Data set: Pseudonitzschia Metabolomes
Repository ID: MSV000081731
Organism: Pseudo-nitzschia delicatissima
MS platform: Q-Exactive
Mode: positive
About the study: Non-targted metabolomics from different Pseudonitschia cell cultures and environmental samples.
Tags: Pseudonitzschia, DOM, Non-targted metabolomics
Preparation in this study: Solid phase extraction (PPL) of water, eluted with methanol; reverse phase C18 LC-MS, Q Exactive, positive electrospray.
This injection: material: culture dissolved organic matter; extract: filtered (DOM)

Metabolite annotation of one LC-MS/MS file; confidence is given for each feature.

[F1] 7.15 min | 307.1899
{'109.0650','6'[C7H9O+] '113.0598','2' '123.0806','11'[C8H11O+] '127.0755','4' '151.0756','100'[C9H11O2+] '189.1276','28'[C13H17O+] '207.1383','45'[C13H19O2+] '213.1276','4' '231.1382','3' '233.1172','3' '249.1486','5'[C15H21O3+ (C3H6O lost)] '251.1281','4' '289.1794','6'[C18H25O3+ (H2O lost)] '307.1896','24'[C18H27O4+ (precursor)]}
Annotation: Composition C18H27O4+; not identified further.

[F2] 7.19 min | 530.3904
{'89.0599','36'[C4H9O2+] '101.0598','19'[C5H9O2+] '103.0755','100'[C5H11O2+] '115.0756','9'[C6H11O2+] '117.0912','41'[C6H13O2+] '131.0706','4' '147.1018','31'[C7H15O3+] '161.1176','34'[C8H17O3+] '175.1333','13'[C9H19O3+] '205.1440','13'[C10H21O4+] '219.1599','12'[C11H23O4+] '233.1750','5'[C12H25O4+] '263.1855','4'[C13H27O5+] '447.3470','9'}
Annotation: Ion C25H56NO10+, likely [M+NH4]+ of C25H52O10; structure open.

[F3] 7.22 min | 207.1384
{'105.0700','29'[C8H9+] '107.0856','13'[C8H11+] '119.0856','34'[C9H11+ (C4H8O2 lost)] '121.1012','22'[C9H13+ (C4H6O2 lost)] '131.0856','18'[C10H11+ (C3H8O2 lost)] '145.1013','18'[C11H13+ (C2H6O2 lost)] '147.0806','19'[C10H11O+ (C3H8O lost)] '147.1169','69'[C11H15+ (C2H4O2 lost)] '156.0936','21'[C12H12+•] '163.1118','13'[C11H15O+ (C2H4O lost)] '171.1169','12'[C13H15+ (2 H2O lost)] '174.1041','16'[C12H14O+•] '189.1275','64'[C13H17O+ (H2O lost)] '207.1380','100'[C13H19O2+ (precursor)]}
Annotation: Composition C13H19O2+; not identified further.

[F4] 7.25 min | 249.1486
{'107.0856','4'[C8H11+] '109.0286','43'[C6H5O2+] '119.0857','4'[C9H11+] '121.1012','3'[C9H13+] '137.0599','4'[C8H9O2+] '147.0805','4'[C10H11O+] '149.0964','4'[C10H13O+] '151.0755','6'[C9H11O2+ (C6H10O lost)] '161.0961','5'[C11H13O+ (C4H8O2 lost)] '175.0757','7'[C11H11O2+ (C4H10O lost)] '189.0914','6'[C12H13O2+ (C3H8O lost)] '189.1274','4'[C13H17O+ (C2H4O2 lost)] '231.1381','13'[C15H19O2+ (H2O lost)] '249.1479','100'[C15H21O3+ (precursor)]}
Annotation: Ion C15H21O3+, likely [M+H]+ of C15H20O3; structure open.

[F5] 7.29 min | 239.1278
{'91.0543','3' '93.0700','12'[C7H9+] '105.0700','6'[C8H9+] '107.0856','25'[C8H11+] '119.0856','3' '121.0649','7'[C8H9O+] '123.0806','3' '133.1013','30'[C10H13+] '135.1169','21'[C10H15+] '137.0963','3' '151.1120','4' '161.0963','32'[C11H13O+ (C2H6O3 lost)] '179.1069','100'[C11H15O2+ (C2H4O2 lost)] '239.1279','9'[C13H19O4+ (precursor)]}
Annotation: Ion C13H19O4+, likely [M+H]+ of C13H18O4; structure open.
Ranked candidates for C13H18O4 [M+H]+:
- 0.17 CC(=O)OC1CC(C)(C)C2=CC(=O)OC2(C)C1 (in silico)
- 0.08 CC(=O)OC1CCC2(C)OC(=O)C=C2C1(C)C
- 0.75 something else

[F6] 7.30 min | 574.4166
{'75.0444','6'[C3H7O2+] '87.0441','11'[C4H7O2+] '89.0599','100'[C4H9O2+] '101.0598','32'[C5H9O2+] '103.0755','95'[C5H11O2+] '115.0755','16'[C6H11O2+] '117.0912','39'[C6H13O2+] '133.0862','45'[C6H13O3+] '147.1017','51'[C7H15O3+] '161.1177','26'[C8H17O3+] '175.1332','10'[C9H19O3+] '191.1284','23'[C9H19O4+] '205.1445','16'[C10H21O4+] '249.1700','10'[C12H25O5+]}
Annotation: Ion C27H60NO11+, likely [M+NH4]+ of C27H56O11; structure open. Likely class: Organooxygen compounds.

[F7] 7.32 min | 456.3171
{'87.0442','72'[C4H7O2+] '89.0600','6'[C4H9O2+] '97.0651','2' '101.0598','100'[C5H9O2+] '103.0753','14'[C5H11O2+] '115.0750','2' '117.0549','7'[C5H9O3+] '117.0909','3' '131.0706','15'[C6H11O3+] '145.0866','2' '155.1070','14'[C9H15O2+] '205.1436','2' '447.3432','2' '456.3129','13'[C21H46NO9+ (precursor)]}
Annotation: Ion C21H46NO9+, likely [M+NH4]+ of C21H42O9; structure open.

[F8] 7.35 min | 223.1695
{'99.0442','100'[C5H7O2+] '107.0857','15'[C8H11+] '111.0806','18'[C7H11O+] '121.1013','11'[C9H13+] '135.1169','9'[C10H15+ (C4H8O2 lost)] '139.0755','15'[C8H11O2+ (C6H12 lost)] '145.1012','11'[C11H13+ (C3H10O2 lost)] '147.1170','11'[C11H15+ (C3H8O2 lost)] '149.0964','10'[C10H13O+ (C4H10O lost)] '163.1483','11'[C12H19+ (C2H4O2 lost)] '187.1483','9'[C14H19+ (2 H2O lost)] '205.1227','10' '205.1591','14'[C14H21O+ (H2O lost)] '223.1682','11'[C14H23O2+ (precursor)]}
Annotation: Ion C14H23O2+, likely [M+H]+ of C14H22O2; structure open.

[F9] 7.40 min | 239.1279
{'99.0441','13'[C5H7O2+] '105.0336','100'[C7H5O+] '107.0856','22'[C8H11+] '119.0857','16'[C9H11+] '123.0806','22'[C8H11O+] '125.0961','14'[C8H13O+] '133.1011','19'[C10H13+] '161.0958','15'[C11H13O+ (C2H6O3 lost)] '163.0756','91'[C10H11O2+ (C3H8O2 lost)] '165.0183','20' '179.1070','27'[C11H15O2+ (C2H4O2 lost)] '193.1591','15' '221.1538','19' '239.1272','17'[C13H19O4+ (precursor)]}
Annotation: Ion C13H19O4+, likely [M+H]+ of C13H18O4; structure open. Likely class: Benzene and substituted derivatives.

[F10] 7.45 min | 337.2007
{'97.0285','32'[C5H5O2+] '123.0805','5'[C8H11O+] '129.0547','7'[C6H9O3+] '151.0756','31'[C9H11O2+] '175.1124','7'[C12H15O+] '179.0706','4'[C10H11O3+] '189.1279','11'[C13H17O+] '191.1436','6'[C13H19O+] '207.1384','17'[C13H19O2+] '217.1231','5'[C14H17O2+] '235.1331','100'[C14H19O3+] '305.1741','8'[C18H25O4+ (CH4O lost)] '319.1900','4'[C19H27O4+ (H2O lost)] '337.2005','96'[C19H29O5+ (precursor)]}
Annotation: Ion C19H29O5+, likely [M+H]+ of C19H28O5; structure open.

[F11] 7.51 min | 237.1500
{'81.0700','26'[C6H9+] '99.0442','26'[C5H7O2+] '107.0857','26'[C8H11+] '109.0650','31'[C7H9O+] '131.0858','57'[C10H11+] '133.1015','39'[C10H13+] '137.0962','33'[C9H13O+] '159.1170','30'[C12H15+ (C2H6O3 lost)] '173.1327','31'[C13H17+ (CH2O2 + H2O lost)] '177.1275','28'[C12H17O+ (C2H4O2 lost)] '191.1433','100'[C13H19O+ (CH2O2 lost)] '209.1539','94'[C13H21O2+ (CO lost)] '219.1384','39'[C14H19O2+ (H2O lost)] '237.1483','63'[C14H21O3+ (precursor)]}
Annotation: Composition C14H21O3+; not identified further.

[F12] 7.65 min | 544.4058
{'83.0858','9'[C6H11+] '89.0596','14'[C4H9O2+] '101.0597','14'[C5H9O2+] '103.0390','17'[C4H7O3+] '103.0754','41'[C5H11O2+] '115.0754','18'[C6H11O2+] '117.0911','100'[C6H13O2+] '133.0861','10'[C6H13O3+] '161.1175','29'[C8H17O3+] '175.1331','34'[C9H19O3+] '219.1594','13'[C11H23O4+] '233.1749','7'[C12H25O4+] '371.2273','6'[C16H35O9+] '447.3486','14'}
Annotation: Ion C26H58NO10+, likely [M+NH4]+ of C26H54O10; structure open. Likely class: Organooxygen compounds.
Ranked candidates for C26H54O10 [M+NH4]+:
- 0.10 OCCCCCCCCCCOCCOCCOCCOCCOCCOCCOCCOCCO (in silico)
- 0.04 CCCCCCCCC(O)COCCOCCOCCOCCOCCOCCOCCOCCO
- 0.86 something else

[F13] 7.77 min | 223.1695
{'81.0702','7'[C6H9+] '95.0493','11'[C6H7O+] '99.0442','100'[C5H7O2+] '107.0856','14'[C8H11+] '109.1013','7'[C8H13+] '121.1012','8'[C9H13+] '123.1169','7'[C9H15+] '145.1013','8'[C11H13+ (C3H10O2 lost)] '147.1169','10'[C11H15+ (C3H8O2 lost)] '163.1120','7'[C11H15O+ (C3H8O lost)] '163.1483','13'[C12H19+ (C2H4O2 lost)] '205.1228','7' '205.1589','10'[C14H21O+ (H2O lost)] '223.1694','8'[C14H23O2+ (precursor)]}
Annotation: Composition C14H23O2+; not identified further.

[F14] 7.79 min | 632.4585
{'75.0444','13'[C3H7O2+] '87.0442','12'[C4H7O2+] '89.0598','57'[C4H9O2+] '101.0598','28'[C5H9O2+] '103.0754','100'[C5H11O2+] '115.0754','27'[C6H11O2+] '117.0911','43'[C6H13O2+] '133.0861','31'[C6H13O3+] '147.1017','34'[C7H15O3+] '161.1175','39'[C8H17O3+] '175.1331','15'[C9H19O3+] '191.1282','12'[C9H19O4+] '205.1434','15'[C10H21O4+] '447.3462','12'}
Annotation: Ion C30H66NO12+, likely [M+NH4]+ of C30H62O12; structure open. Likely class: Organooxygen compounds.

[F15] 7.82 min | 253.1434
{'99.0441','18'[C5H7O2+] '107.0856','20'[C8H11+] '123.0805','30'[C8H11O+] '133.1012','20'[C10H13+] '135.0805','26'[C9H11O+] '147.1170','21'[C11H15+] '175.1120','46'[C12H15O+ (C2H6O3 lost)] '177.0912','27'[C11H13O2+ (C3H8O2 lost)] '193.1225','33'[C12H17O2+ (C2H4O2 lost)] '195.1018','20'[C11H15O3+ (C3H6O lost)] '217.1228','59'[C14H17O2+ (2 H2O lost)] '235.1331','100'[C14H19O3+ (H2O lost)] '235.1673','9' '253.1432','22'[C14H21O4+ (precursor)]}
Annotation: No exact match. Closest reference: artemisinin, CC1CCC2C(C)C(=O)OC3OC4(C)CCC1C32OO4 ([M+H-H2O]+ 265.1434), shifted by -12.0000 (-C). Ion formula C14H21O4+. Treat the relationship as a lead only.

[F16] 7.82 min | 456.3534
{'83.0857','61'[C6H11+] '87.0442','10'[C4H7O2+] '89.0599','100'[C4H9O2+] '95.0860','4' '97.1013','20'[C7H13+] '117.0911','16'[C6H13O2+] '131.0704','89'[C6H11O3+] '133.0861','60'[C6H13O3+] '139.1482','12'[C10H19+] '145.0858','20'[C7H13O3+] '177.1123','28'[C8H17O4+] '283.1750','74'[C12H27O7+] '421.3167','12'[C22H45O7+ (H2O + NH3 lost)] '447.3484','10'}
Annotation: Ion C22H50NO8+, likely [M+NH4]+ of C22H46O8; structure open.

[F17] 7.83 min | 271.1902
{'83.0857','11'[C6H11+] '95.0857','21'[C7H11+] '107.0856','21'[C8H11+] '109.1013','72'[C8H13+] '115.0756','20'[C6H11O2+] '119.0855','21'[C9H11+] '121.1013','13'[C9H13+] '135.0804','12'[C9H11O+] '149.1327','100'[C11H17+] '189.1640','31'[C14H21+ (CH6O4 lost)] '207.1745','12'[C14H23O+ (CH2O2 + H2O lost)] '217.1591','31'[C15H21O+ (3 H2O lost)] '235.1699','17'[C15H23O2+ (2 H2O lost)] '253.1794','17'[C15H25O3+ (H2O lost)]}
Annotation: Ion C15H27O4+, likely [M+H]+ of C15H26O4; structure open.

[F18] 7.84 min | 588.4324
{'87.0443','5'[C4H7O2+] '89.0599','39'[C4H9O2+] '101.0597','17'[C5H9O2+] '103.0754','100'[C5H11O2+] '115.0756','10'[C6H11O2+] '117.0911','40'[C6H13O2+] '131.0703','6'[C6H11O3+] '133.0857','8'[C6H13O3+] '147.1016','23'[C7H15O3+] '161.1175','36'[C8H17O3+] '175.1331','11'[C9H19O3+] '205.1440','9'[C10H21O4+] '219.1592','11'[C11H23O4+] '447.3464','10'}
Annotation: Ion C28H62NO11+, likely [M+NH4]+ of C28H58O11; structure open. Likely class: Organooxygen compounds.

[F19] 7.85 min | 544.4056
{'101.0599','10'[C5H9O2+] '103.0754','100'[C5H11O2+] '115.0754','9'[C6H11O2+] '117.0546','4'[C5H9O3+] '117.0911','49'[C6H13O2+] '131.0705','5'[C6H11O3+] '161.1174','41'[C8H17O3+] '175.1332','18'[C9H19O3+] '219.1594','12'[C11H23O4+] '233.1753','8'[C12H25O4+] '447.3480','11' '448.3498','3' '512.1786','3' '527.3799','3'}
Annotation: Ion C26H58NO10+, likely [M+NH4]+ of C26H54O10; structure open.
Ranked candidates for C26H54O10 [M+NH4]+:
- 0.13 CC(O)COC(C)COC(C)COC(C)COC(C)COC(C)COC(C)COC(C)COCCO (in silico)
- 0.08 CC(CO)OCC(C)OCC(C)OCC(C)OCC(C)OCC(C)OCC(C)OCC(C)OCCO (in silico)
- 0.79 something else

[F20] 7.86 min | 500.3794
{'83.0858','36'[C6H11+] '87.0442','7'[C4H7O2+] '89.0598','100'[C4H9O2+] '97.1014','13'[C7H13+] '115.0756','8'[C6H11O2+] '117.0548','7'[C5H9O3+] '117.0912','36'[C6H13O2+] '131.0705','16'[C6H11O3+] '133.0861','79'[C6H13O3+] '175.1330','13'[C9H19O3+] '177.1125','23'[C8H17O4+] '233.1749','8'[C12H25O4+] '327.2017','33'[C14H31O8+] '465.3413','9'[C24H49O8+ (H2O + NH3 lost)]}
Annotation: Ion C24H54NO9+, likely [M+NH4]+ of C24H50O9; structure open. Likely class: Organooxygen compounds.
Ranked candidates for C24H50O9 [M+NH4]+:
- 0.15 CCCCCCCCC(O)COCCOCCOCCOCCOCCOCCOCCO
- 0.06 OCCCCCCCCCCOCCOCCOCCOCCOCCOCCOCCO (in silico)
- 0.79 something else

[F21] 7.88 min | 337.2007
{'97.0286','22'[C5H5O2+] '123.0806','5'[C8H11O+] '129.0547','5'[C6H9O3+] '151.0756','32'[C9H11O2+] '161.0969','4'[C11H13O+] '175.1119','5'[C12H15O+] '179.0710','4'[C10H11O3+] '189.1275','9'[C13H17O+] '207.1382','16'[C13H19O2+] '217.1232','4'[C14H17O2+] '235.1332','87'[C14H19O3+] '305.1734','8' '319.1900','4'[C19H27O4+ (H2O lost)] '337.2006','100'[C19H29O5+ (precursor)]}
Annotation: Ion C19H29O5+, likely [M+H]+ of C19H28O5; structure open.

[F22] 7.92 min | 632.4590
{'75.0445','5'[C3H7O2+] '83.0858','6'[C6H11+] '87.0443','5'[C4H7O2+] '89.0599','100'[C4H9O2+] '101.0599','17'[C5H9O2+] '103.0755','67'[C5H11O2+] '115.0755','12'[C6H11O2+] '117.0913','24'[C6H13O2+] '131.0705','5'[C6H11O3+] '133.0860','39'[C6H13O3+] '147.1016','33'[C7H15O3+] '161.1176','16'[C8H17O3+] '191.1285','11'[C9H19O4+] '205.1430','9'[C10H21O4+]}
Annotation: Ion C30H66NO12+, likely [M+NH4]+ of C30H62O12; structure open. Likely class: Organooxygen compounds.

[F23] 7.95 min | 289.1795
{'93.0700','42'[C7H9+] '95.0856','45'[C7H11+] '107.0856','16'[C8H11+] '111.0806','27'[C7H11O+] '121.0649','62'[C8H9O+] '135.0805','48'[C9H11O+] '137.0962','100'[C9H13O+] '145.1013','16'[C11H13+] '153.0912','44'[C9H13O2+] '187.1120','15'[C13H15O+] '205.1226','40'[C13H17O2+ (C5H8O lost)] '229.1589','20'[C16H21O+ (C2H4O2 lost)] '271.1692','16'[C18H23O2+ (H2O lost)] '289.1795','21'[C18H25O3+ (precursor)]}
Annotation: Composition C18H25O3+; not identified further.

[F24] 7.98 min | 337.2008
{'97.0286','22' '97.0648','3' '123.0807','8'[C8H11O+] '129.0545','5' '151.0756','26'[C9H11O2+] '161.0962','4'[C11H13O+] '175.1122','3'[C12H15O+] '189.1279','8'[C13H17O+] '207.1383','14'[C13H19O2+] '217.1222','4'[C14H17O2+] '235.1332','72'[C14H19O3+] '305.1748','7' '319.1896','4' '337.2004','100'[C19H29O5+ (precursor)]}
Annotation: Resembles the [M+H-H2O]+ spectrum of 1-[4,5-bis(hydroxymethyl)-3-methoxy-2-methylphenoxy]-3-methylbutane-2,3-diol (COc1c(C)c(OCC(O)C(C)(C)O)cc(CO)c1CO, m/z 283.1540); the precursor differs by +C4H6. Ion formula C19H29O5+. The formula is firmer than the structure.

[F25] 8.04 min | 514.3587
{'87.0442','84'[C4H7O2+] '89.0597','3' '101.0598','100'[C5H9O2+] '103.0755','13'[C5H11O2+] '117.0915','3' '131.0705','9'[C6H11O3+] '161.1177','3' '203.1286','2'}
Annotation: Ion C24H52NO10+, likely [M+NH4]+ of C24H48O10; structure open.

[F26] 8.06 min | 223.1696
{'81.0701','21'[C6H9+] '107.0856','36'[C8H11+] '121.1013','34'[C9H13+] '145.1012','27'[C11H13+ (C3H10O2 lost)] '147.1169','23'[C11H15+ (C3H8O2 lost)] '149.0235','27' '149.0963','37'[C10H13O+ (C4H10O lost)] '161.1327','33'[C12H17+ (C2H6O2 lost)] '163.1484','84'[C12H19+ (C2H4O2 lost)] '177.1276','33'[C12H17O+ (C2H6O lost)] '187.1483','26'[C14H19+ (2 H2O lost)] '205.1230','24' '205.1590','100'[C14H21O+ (H2O lost)] '223.1680','43'[C14H23O2+ (precursor)]}
Annotation: Composition C14H23O2+; not identified further.

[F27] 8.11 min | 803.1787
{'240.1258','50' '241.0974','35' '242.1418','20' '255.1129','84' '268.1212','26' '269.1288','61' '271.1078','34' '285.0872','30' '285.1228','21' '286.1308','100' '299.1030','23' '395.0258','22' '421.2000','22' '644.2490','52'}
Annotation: Unknown.

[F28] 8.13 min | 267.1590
{'107.0857','42'[C8H11+] '109.1013','51'[C8H13+] '119.0856','53'[C9H11+] '121.1012','45'[C9H13+] '123.0806','64'[C8H11O+] '163.1117','52'[C11H15O+] '189.1637','45'[C14H21+ (CH2O4 lost)] '207.1749','36' '209.1175','49'[C12H17O3+ (C3H6O lost)] '221.1541','100'[C14H21O2+ (CH2O2 lost)] '231.1744','56' '249.1488','87'[C15H21O3+ (H2O lost)] '249.1853','96' '267.1583','56'[C15H23O4+ (precursor)]}
Annotation: Composition C15H23O4+; not identified further.
Ranked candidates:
- 0.10 Dihydroartemisinin, CC1CCC2C(C)C(O)OC3OC4(C)CCC1C32OO4 as [M+H-H2O]+
- 0.06 CC1=COC2OC3(C)CCC4C(C)CCC1C24OO3 as [M+H]+
- 0.05 Deoxyartemisinin, CC1CCC2C(C)C(=O)OC3OC4(C)CCC1C32O4 as [M+H]+
- 0.79 something else

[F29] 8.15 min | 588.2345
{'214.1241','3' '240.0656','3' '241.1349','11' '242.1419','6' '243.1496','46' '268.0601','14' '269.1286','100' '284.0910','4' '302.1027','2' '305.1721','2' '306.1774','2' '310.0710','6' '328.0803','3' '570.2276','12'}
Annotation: No confident match or formula.

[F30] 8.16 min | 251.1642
{'99.0442','100'[C5H7O2+] '105.0699','6'[C8H9+] '107.0857','8'[C8H11+] '109.1013','8'[C8H13+] '121.1014','7'[C9H13+] '131.0858','10'[C10H11+] '133.1013','22'[C10H13+] '147.1171','7'[C11H15+] '173.1329','9'[C13H17+ (C2H6O3 lost)] '191.1432','17'[C13H19O+ (C2H4O2 lost)] '193.1225','8'[C12H17O2+ (C3H6O lost)] '215.1433','6'[C15H19O+ (2 H2O lost)] '233.1540','17'[C15H21O2+ (H2O lost)] '251.1634','18'[C15H23O3+ (precursor)]}
Annotation: Ion C15H23O3+, likely [M+H]+ of C15H22O3; structure open.

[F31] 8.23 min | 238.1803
{'81.0702','14'[C6H9+] '93.0696','9'[C7H9+] '95.0857','10'[C7H11+] '111.0806','43'[C7H11O+] '119.0857','22'[C9H11+] '135.1171','11'[C10H15+] '147.1172','11'[C11H15+ (C3H9NO2 lost)] '161.1327','23'[C12H17+ (C2H7NO2 lost)] '163.1118','13'[C11H15O+ (C3H9NO lost)] '164.1071','12'[C10H14NO+ (C4H10O lost)] '177.1282','7'[C12H17O+ (C2H7NO lost)] '189.1277','12'[C13H17O+ (CH7NO lost)] '206.1543','37'[C13H20NO+ (CH4O lost)] '238.1804','100'[C14H24NO2+ (precursor)]}
Annotation: Composition C14H24NO2+; not identified further.

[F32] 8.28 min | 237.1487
{'107.0855','36'[C8H11+] '109.1014','32'[C8H13+] '119.0857','31'[C9H11+] '133.1012','43'[C10H13+] '159.1173','41'[C12H15+ (C2H6O3 lost)] '175.1484','100'[C13H19+ (CH2O3 lost)] '177.1275','38'[C12H17O+ (C2H4O2 lost)] '179.1069','45'[C11H15O2+ (C3H6O lost)] '191.1431','31'[C13H19O+ (CH2O2 lost)] '195.1381','42'[C12H19O2+ (C2H2O lost)] '201.1638','32' '219.1393','33' '219.1745','83' '237.1486','70'[C14H21O3+ (precursor)]}
Annotation: Composition C14H21O3+; not identified further.
Ranked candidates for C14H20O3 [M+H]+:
- 0.37 CC(=O)C=C(C)C12OOC(C=C1C)CC2(C)C
- 0.04 CC(=O)C=C(C)C12OC1(C)C1OC1CC2(C)C
- 0.03 CC(=O)C=CC12OC1(C)C1(CCC2(C)C)CO1
- 0.56 something else

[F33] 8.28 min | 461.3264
{'95.0492','17'[C6H7O+] '95.0856','17'[C7H11+] '109.1016','21'[C8H13+] '121.1014','18'[C9H13+] '137.0963','92'[C9H13O+] '157.1017','18'[C12H13+] '197.1323','19'[C15H17+] '251.1800','43'[C19H23+] '269.1900','100'[C19H25O+] '287.2018','28'[C19H27O2+] '301.1797','20'[C19H25O3+] '305.2116','42'[C19H29O3+] '317.2118','18'[C20H29O3+] '334.2146','20'[C20H30O4+•]}
Annotation: Composition C28H45O5+; not identified further.
